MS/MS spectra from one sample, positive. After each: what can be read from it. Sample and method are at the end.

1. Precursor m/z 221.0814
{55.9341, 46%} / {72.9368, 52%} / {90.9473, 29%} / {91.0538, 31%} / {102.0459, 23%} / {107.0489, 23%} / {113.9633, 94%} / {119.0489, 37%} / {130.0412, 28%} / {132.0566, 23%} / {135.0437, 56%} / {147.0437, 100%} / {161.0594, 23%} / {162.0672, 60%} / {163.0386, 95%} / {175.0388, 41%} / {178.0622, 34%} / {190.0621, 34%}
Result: Ion formula C12H13O4+; adduct and structure open. May be an in-source fragment. Observed at 18.8 min.
Peak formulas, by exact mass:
- 91.0538 = C7H7+
- 102.0459 = C8H6+•
- 107.0489 = C7H7O+
- 119.0489 = C8H7O+
- 130.0412 = C9H6O+•
- 132.0566 = C9H8O+•
- 135.0437 = C8H7O2+
- 147.0437 = C9H7O2+
- 161.0594 = C10H9O2+
- 162.0672 = C10H10O2+•
- 163.0386 = C9H7O3+
- 175.0388 = C10H7O3+
- 178.0622 = C10H10O3+•
- 190.0621 = C11H10O3+•

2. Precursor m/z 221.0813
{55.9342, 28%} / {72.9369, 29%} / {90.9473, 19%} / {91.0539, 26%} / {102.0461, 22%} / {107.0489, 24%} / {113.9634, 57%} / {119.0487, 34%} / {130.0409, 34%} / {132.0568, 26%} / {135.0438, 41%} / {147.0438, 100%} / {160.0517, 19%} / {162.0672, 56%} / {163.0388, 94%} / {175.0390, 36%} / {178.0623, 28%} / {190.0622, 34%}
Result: Ion formula C12H13O4+; adduct and structure open. Likely class: Cinnamic acids and derivatives. May be an in-source fragment. Observed at 18.8 min.
Peak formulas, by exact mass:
- 91.0539 = C7H7+
- 102.0461 = C8H6+•
- 107.0489 = C7H7O+
- 119.0487 = C8H7O+
- 130.0409 = C9H6O+•
- 132.0568 = C9H8O+•
- 135.0438 = C8H7O2+
- 147.0438 = C9H7O2+
- 160.0517 = C10H8O2+•
- 162.0672 = C10H10O2+•
- 163.0388 = C9H7O3+
- 175.0390 = C10H7O3+
- 178.0623 = C10H10O3+•
- 190.0622 = C11H10O3+•

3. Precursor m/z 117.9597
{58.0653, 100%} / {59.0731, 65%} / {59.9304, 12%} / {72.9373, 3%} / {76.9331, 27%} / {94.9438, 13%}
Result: Not annotated. Observed at 18.8 min.

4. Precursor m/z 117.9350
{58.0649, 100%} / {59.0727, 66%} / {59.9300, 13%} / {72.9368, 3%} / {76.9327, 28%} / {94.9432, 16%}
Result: Unassigned. Observed at 18.8 min.

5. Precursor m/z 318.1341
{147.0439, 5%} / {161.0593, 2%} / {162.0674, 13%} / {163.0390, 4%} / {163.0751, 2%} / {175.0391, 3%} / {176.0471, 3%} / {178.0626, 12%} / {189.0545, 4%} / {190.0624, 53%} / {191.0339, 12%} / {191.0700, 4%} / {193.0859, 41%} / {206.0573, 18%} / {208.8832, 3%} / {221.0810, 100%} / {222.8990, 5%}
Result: Level 2: Piperlongumine | C17H19NO5 | [M+H]+ | COc1cc(C=CC(=O)N2CCC=CC2=O)cc(OC)c1OC. Observed at 18.9 min.
Peak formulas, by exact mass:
- 147.0439 = C9H7O2+ coumaroyl acylium
- 161.0593 = C10H9O2+
- 162.0674 = C10H10O2+•
- 163.0390 = C9H7O3+ caffeoyl acylium
- 163.0751 = C10H11O2+
- 175.0391 = C10H7O3+
- 178.0626 = C10H10O3+•
- 189.0545 = C11H9O3+
- 190.0624 = C11H10O3+•
- 191.0339 = C10H7O4+
- 191.0700 = C11H11O3+
- 193.0859 = C11H13O3+ (piece *C=Cc1cc(OC)c(OC)c(OC)c1)
- 206.0573 = C11H10O4+•
- 221.0810 = C12H13O4+ (piece *C(=O)C=Cc1cc(OC)c(OC)c(OC)c1)

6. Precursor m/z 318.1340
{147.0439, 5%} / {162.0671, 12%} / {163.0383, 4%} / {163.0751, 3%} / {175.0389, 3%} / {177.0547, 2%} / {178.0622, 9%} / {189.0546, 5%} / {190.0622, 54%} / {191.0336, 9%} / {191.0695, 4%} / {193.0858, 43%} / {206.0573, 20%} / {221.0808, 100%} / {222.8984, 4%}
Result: Putatively Piperlongumine (C17H19NO5, [M+H]+): c1(OC)c(OC)cc(C=CC(=O)N2CCC=CC2=O)cc1OC. Observed at 18.9 min.
Peak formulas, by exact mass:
- 147.0439 = C9H7O2+ coumaroyl acylium
- 162.0671 = C10H10O2+•
- 163.0383 = C9H7O3+ caffeoyl acylium
- 163.0751 = C10H11O2+
- 175.0389 = C10H7O3+
- 177.0547 = C10H9O3+ feruloyl acylium
- 189.0546 = C11H9O3+
- 190.0622 = C11H10O3+•
- 191.0336 = C10H7O4+
- 191.0695 = C11H11O3+
- 193.0858 = C11H13O3+ (piece *C=Cc1cc(OC)c(OC)c(OC)c1)
- 206.0573 = C11H10O4+•
- 221.0808 = C12H13O4+ (piece *C(=O)C=Cc1cc(OC)c(OC)c(OC)c1)

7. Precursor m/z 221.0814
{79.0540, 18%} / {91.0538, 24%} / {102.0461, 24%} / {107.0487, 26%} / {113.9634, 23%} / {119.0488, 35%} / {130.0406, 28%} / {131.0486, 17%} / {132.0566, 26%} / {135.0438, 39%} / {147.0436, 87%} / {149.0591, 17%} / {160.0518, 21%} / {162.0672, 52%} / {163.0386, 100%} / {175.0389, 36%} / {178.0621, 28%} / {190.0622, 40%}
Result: Ion formula C12H13O4+; adduct and structure open. May be an in-source fragment. Observed at 18.9 min.
Peak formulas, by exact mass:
- 79.0540 = C6H7+
- 91.0538 = C7H7+
- 102.0461 = C8H6+•
- 107.0487 = C7H7O+
- 119.0488 = C8H7O+
- 130.0406 = C9H6O+•
- 131.0486 = C9H7O+
- 132.0566 = C9H8O+•
- 135.0438 = C8H7O2+
- 147.0436 = C9H7O2+
- 149.0591 = C9H9O2+
- 160.0518 = C10H8O2+•
- 162.0672 = C10H10O2+•
- 163.0386 = C9H7O3+
- 175.0389 = C10H7O3+
- 178.0621 = C10H10O3+•
- 190.0622 = C11H10O3+•

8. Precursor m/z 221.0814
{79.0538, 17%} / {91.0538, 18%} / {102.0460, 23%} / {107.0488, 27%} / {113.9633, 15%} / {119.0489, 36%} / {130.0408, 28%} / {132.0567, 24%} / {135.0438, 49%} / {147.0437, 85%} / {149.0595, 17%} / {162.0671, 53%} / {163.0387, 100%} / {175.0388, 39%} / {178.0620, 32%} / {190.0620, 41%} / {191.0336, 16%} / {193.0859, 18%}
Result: [M+H-H2O]+, C12H14O5, C(=Cc1cc(OC)c(OC)c(OC)c1)C(=O)O, 3,4,5-Trimethoxycinnamic acid [level 2]. Observed at 19.0 min.
Peak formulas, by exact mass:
- 79.0538 = C6H7+
- 91.0538 = C7H7+ benzyl/tropylium
- 102.0460 = C8H6+•
- 107.0488 = C7H7O+
- 119.0489 = C8H7O+
- 130.0408 = C9H6O+•
- 132.0567 = C9H8O+•
- 135.0438 = C8H7O2+
- 147.0437 = C9H7O2+ coumaroyl acylium
- 149.0595 = C9H9O2+
- 162.0671 = C10H10O2+•
- 163.0387 = C9H7O3+ caffeoyl acylium
- 175.0388 = C10H7O3+
- 178.0620 = C10H10O3+•
- 190.0620 = C11H10O3+•
- 191.0336 = C10H7O4+
- 193.0859 = C11H13O3+

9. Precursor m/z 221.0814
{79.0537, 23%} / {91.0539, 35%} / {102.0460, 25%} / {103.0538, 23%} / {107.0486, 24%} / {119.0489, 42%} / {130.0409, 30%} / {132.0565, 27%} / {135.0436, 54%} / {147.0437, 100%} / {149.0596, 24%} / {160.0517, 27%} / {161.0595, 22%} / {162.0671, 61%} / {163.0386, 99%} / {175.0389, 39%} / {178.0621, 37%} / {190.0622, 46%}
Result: Ion formula C12H13O4+; adduct and structure open. Observed at 19.0 min.
Peak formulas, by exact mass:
- 79.0537 = C6H7+
- 91.0539 = C7H7+
- 102.0460 = C8H6+•
- 103.0538 = C8H7+
- 107.0486 = C7H7O+
- 119.0489 = C8H7O+
- 130.0409 = C9H6O+•
- 132.0565 = C9H8O+•
- 135.0436 = C8H7O2+
- 147.0437 = C9H7O2+
- 149.0596 = C9H9O2+
- 160.0517 = C10H8O2+•
- 161.0595 = C10H9O2+
- 162.0671 = C10H10O2+•
- 163.0386 = C9H7O3+
- 175.0389 = C10H7O3+
- 178.0621 = C10H10O3+•
- 190.0622 = C11H10O3+•

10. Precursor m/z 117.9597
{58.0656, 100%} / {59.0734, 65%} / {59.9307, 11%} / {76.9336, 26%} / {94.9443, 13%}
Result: No annotation. Observed at 19.0 min.

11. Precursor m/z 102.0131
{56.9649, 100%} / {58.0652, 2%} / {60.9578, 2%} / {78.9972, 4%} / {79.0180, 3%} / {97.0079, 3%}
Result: Not annotated. Observed at 19.0 min.

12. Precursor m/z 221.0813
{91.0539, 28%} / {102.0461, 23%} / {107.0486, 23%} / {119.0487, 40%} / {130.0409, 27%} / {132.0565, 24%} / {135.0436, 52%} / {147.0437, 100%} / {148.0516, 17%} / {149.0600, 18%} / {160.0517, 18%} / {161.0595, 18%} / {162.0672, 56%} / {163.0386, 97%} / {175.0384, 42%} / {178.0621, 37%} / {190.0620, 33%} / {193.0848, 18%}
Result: Ion formula C12H13O4+; adduct and structure open. May be an in-source fragment. Observed at 19.1 min.
Peak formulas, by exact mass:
- 91.0539 = C7H7+
- 102.0461 = C8H6+•
- 107.0486 = C7H7O+
- 119.0487 = C8H7O+
- 130.0409 = C9H6O+•
- 132.0565 = C9H8O+•
- 135.0436 = C8H7O2+
- 147.0437 = C9H7O2+
- 148.0516 = C9H8O2+•
- 149.0600 = C9H9O2+
- 160.0517 = C10H8O2+•
- 161.0595 = C10H9O2+
- 162.0672 = C10H10O2+•
- 163.0386 = C9H7O3+
- 175.0384 = C10H7O3+
- 178.0621 = C10H10O3+•
- 190.0620 = C11H10O3+•
- 193.0848 = C11H13O3+

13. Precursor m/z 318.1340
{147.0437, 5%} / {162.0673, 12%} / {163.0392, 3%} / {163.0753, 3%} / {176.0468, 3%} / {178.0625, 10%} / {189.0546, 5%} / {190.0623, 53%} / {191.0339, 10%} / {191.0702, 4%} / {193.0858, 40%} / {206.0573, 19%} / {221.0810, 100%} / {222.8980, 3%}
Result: [M+H]+ of Piperlongumine (C17H19NO5); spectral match. COc1cc(C=CC(=O)N2CCC=CC2=O)cc(OC)c1OC. Observed at 19.2 min.
Peak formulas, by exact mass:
- 147.0437 = C9H7O2+ coumaroyl acylium
- 162.0673 = C10H10O2+•
- 163.0392 = C9H7O3+ caffeoyl acylium
- 163.0753 = C10H11O2+
- 189.0546 = C11H9O3+
- 190.0623 = C11H10O3+•
- 191.0339 = C10H7O4+
- 191.0702 = C11H11O3+
- 193.0858 = C11H13O3+ (piece *C=Cc1cc(OC)c(OC)c(OC)c1)
- 206.0573 = C11H10O4+•
- 221.0810 = C12H13O4+ (piece *C(=O)C=Cc1cc(OC)c(OC)c(OC)c1)

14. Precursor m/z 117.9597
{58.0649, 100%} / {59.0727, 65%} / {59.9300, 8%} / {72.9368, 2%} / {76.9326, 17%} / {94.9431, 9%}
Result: Unknown. Observed at 19.2 min.

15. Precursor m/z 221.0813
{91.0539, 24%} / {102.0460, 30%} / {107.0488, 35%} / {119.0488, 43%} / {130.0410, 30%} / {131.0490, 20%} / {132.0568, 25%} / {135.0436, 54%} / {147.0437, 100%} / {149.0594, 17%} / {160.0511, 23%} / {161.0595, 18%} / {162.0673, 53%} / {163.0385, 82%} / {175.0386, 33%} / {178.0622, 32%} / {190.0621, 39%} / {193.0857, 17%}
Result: Ion formula C12H13O4+; adduct and structure open. May be an in-source fragment. Co-elutes with scan 13, which gives this ion as a fragment: possibly formed in the source. Observed at 19.2 min.
Peak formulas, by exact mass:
- 91.0539 = C7H7+
- 102.0460 = C8H6+•
- 107.0488 = C7H7O+
- 119.0488 = C8H7O+
- 130.0410 = C9H6O+•
- 131.0490 = C9H7O+
- 132.0568 = C9H8O+•
- 135.0436 = C8H7O2+
- 147.0437 = C9H7O2+
- 149.0594 = C9H9O2+
- 160.0511 = C10H8O2+•
- 161.0595 = C10H9O2+
- 162.0673 = C10H10O2+•
- 163.0385 = C9H7O3+
- 175.0386 = C10H7O3+
- 178.0622 = C10H10O3+•
- 190.0621 = C11H10O3+•
- 193.0857 = C11H13O3+

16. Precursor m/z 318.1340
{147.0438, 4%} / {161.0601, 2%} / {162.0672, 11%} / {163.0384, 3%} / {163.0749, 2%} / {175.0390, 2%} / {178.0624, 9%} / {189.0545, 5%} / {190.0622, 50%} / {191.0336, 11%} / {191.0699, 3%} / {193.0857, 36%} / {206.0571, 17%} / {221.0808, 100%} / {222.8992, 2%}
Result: C17H19NO5, seen as [M+H]+. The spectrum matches Piperlongumine, COc1cc(C=CC(=O)N2CCC=CC2=O)cc(OC)c1OC (MSI level 2). Observed at 19.2 min.
Peak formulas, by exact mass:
- 147.0438 = C9H7O2+ coumaroyl acylium
- 161.0601 = C10H9O2+
- 162.0672 = C10H10O2+•
- 163.0384 = C9H7O3+ caffeoyl acylium
- 163.0749 = C10H11O2+
- 175.0390 = C10H7O3+
- 189.0545 = C11H9O3+
- 190.0622 = C11H10O3+•
- 191.0336 = C10H7O4+
- 191.0699 = C11H11O3+
- 193.0857 = C11H13O3+ (piece *C=Cc1cc(OC)c(OC)c(OC)c1)
- 206.0571 = C11H10O4+•
- 221.0808 = C12H13O4+ (piece *C(=O)C=Cc1cc(OC)c(OC)c(OC)c1)

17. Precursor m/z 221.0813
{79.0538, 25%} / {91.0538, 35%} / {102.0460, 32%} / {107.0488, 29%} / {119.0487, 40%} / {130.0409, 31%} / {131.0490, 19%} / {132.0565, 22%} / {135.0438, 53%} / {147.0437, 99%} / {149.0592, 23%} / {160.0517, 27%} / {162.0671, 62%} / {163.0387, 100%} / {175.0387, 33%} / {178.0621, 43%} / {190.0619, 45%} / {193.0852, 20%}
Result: Ion formula C12H13O4+; adduct and structure open. May be an in-source fragment. Observed at 19.3 min.
Peak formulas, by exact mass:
- 79.0538 = C6H7+
- 91.0538 = C7H7+
- 102.0460 = C8H6+•
- 107.0488 = C7H7O+
- 119.0487 = C8H7O+
- 130.0409 = C9H6O+•
- 131.0490 = C9H7O+
- 132.0565 = C9H8O+•
- 135.0438 = C8H7O2+
- 147.0437 = C9H7O2+
- 149.0592 = C9H9O2+
- 160.0517 = C10H8O2+•
- 162.0671 = C10H10O2+•
- 163.0387 = C9H7O3+
- 175.0387 = C10H7O3+
- 178.0621 = C10H10O3+•
- 190.0619 = C11H10O3+•
- 193.0852 = C11H13O3+

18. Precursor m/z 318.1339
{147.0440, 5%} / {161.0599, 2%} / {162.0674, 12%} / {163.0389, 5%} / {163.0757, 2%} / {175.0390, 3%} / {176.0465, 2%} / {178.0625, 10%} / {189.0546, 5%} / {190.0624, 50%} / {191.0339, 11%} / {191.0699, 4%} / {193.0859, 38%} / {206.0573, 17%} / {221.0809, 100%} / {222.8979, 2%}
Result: Level 2: Piperlongumine | C17H19NO5 | [M+H]+ | O=C1C=CCCN1C(=O)C=Cc1cc(OC)c(OC)c(OC)c1 Isomers are not excluded. Observed at 19.3 min.
Peak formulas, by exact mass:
- 147.0440 = C9H7O2+ coumaroyl acylium
- 161.0599 = C10H9O2+
- 162.0674 = C10H10O2+•
- 163.0389 = C9H7O3+ caffeoyl acylium
- 163.0757 = C10H11O2+
- 175.0390 = C10H7O3+
- 178.0625 = C10H10O3+•
- 189.0546 = C11H9O3+
- 190.0624 = C11H10O3+•
- 191.0339 = C10H7O4+
- 191.0699 = C11H11O3+
- 193.0859 = C11H13O3+ (piece *C=Cc1cc(OC)c(OC)c(OC)c1)
- 206.0573 = C11H10O4+•
- 221.0809 = C12H13O4+ (piece *C(=O)C=Cc1cc(OC)c(OC)c(OC)c1)

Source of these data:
Sample origin: Piper fimbriulatum
Method: Orbitrap ID-X, LC-MS/MS
Title: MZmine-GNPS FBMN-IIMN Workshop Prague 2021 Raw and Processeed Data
Tags: Workshop, Test-Data, Non-targeted LC-MS/MS, Pepper
